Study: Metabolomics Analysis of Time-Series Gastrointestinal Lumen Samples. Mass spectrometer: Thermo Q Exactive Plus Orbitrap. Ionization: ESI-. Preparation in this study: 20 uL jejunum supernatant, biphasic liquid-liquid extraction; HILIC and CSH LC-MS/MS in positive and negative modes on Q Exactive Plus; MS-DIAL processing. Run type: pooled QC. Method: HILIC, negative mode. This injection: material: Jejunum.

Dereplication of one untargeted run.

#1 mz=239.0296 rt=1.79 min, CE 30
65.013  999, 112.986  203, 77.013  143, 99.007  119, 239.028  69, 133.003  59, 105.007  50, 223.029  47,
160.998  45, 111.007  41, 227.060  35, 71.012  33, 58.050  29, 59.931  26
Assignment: C9H7N2O6-; most likely C9H8N2O6 as [M-H]-. No structure assigned.
Peak formulas, by exact mass: 239.028 precursor | 112.986 C4HO4- | 111.007 C5H3O3- | 99.007 C4H3O3- | 77.013 C4HN2- | 65.013 C3HN2-

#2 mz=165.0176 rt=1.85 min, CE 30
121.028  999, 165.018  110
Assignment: C8H5O4-; most likely C8H6O4 as [M-H]-. No structure assigned.
Peak formulas, by exact mass: 165.018 precursor | 121.028 C7H5O2- (CO2 lost)

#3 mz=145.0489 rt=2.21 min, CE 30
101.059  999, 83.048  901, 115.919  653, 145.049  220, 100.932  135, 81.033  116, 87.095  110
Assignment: The ion is C6H9O4-. Class: Fatty Acyls.
Peak formulas, by exact mass: 145.049 precursor | 101.059 C5H9O2- (CO2 lost) | 83.048 C5H7O- (CH2O3 lost) | 81.033 C5H5O- (CH2O2 + H2O lost)

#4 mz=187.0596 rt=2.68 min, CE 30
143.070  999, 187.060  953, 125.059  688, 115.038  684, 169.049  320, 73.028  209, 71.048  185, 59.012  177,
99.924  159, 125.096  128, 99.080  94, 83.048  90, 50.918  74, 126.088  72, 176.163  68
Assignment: C8H11O5-; most likely C8H12O5 as [M-H]-. No structure assigned.
Peak formulas, by exact mass: 187.060 precursor | 169.049 C8H9O4- (H2O lost) | 143.070 C7H11O3- (CO2 lost) | 125.059 C7H9O2- (CH2O3 lost) | 115.038 C5H7O3- (C3H4O2 lost) | 99.080 C6H11O- (C2O4 lost) | 83.048 C5H7O- | 73.028 C3H5O2- | 71.048 C4H7O- | 59.012 C2H3O2-

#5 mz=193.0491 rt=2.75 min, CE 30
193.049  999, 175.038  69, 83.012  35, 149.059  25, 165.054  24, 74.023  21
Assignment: C10H9O4-; most likely C10H10O4 as [M-H]-. No structure assigned.
Peak formulas, by exact mass: 193.049 precursor | 175.038 C10H7O3- (H2O lost) | 165.054 C9H9O3- (CO lost) | 149.059 C9H9O2- (CO2 lost) | 83.012 C4H3O2-
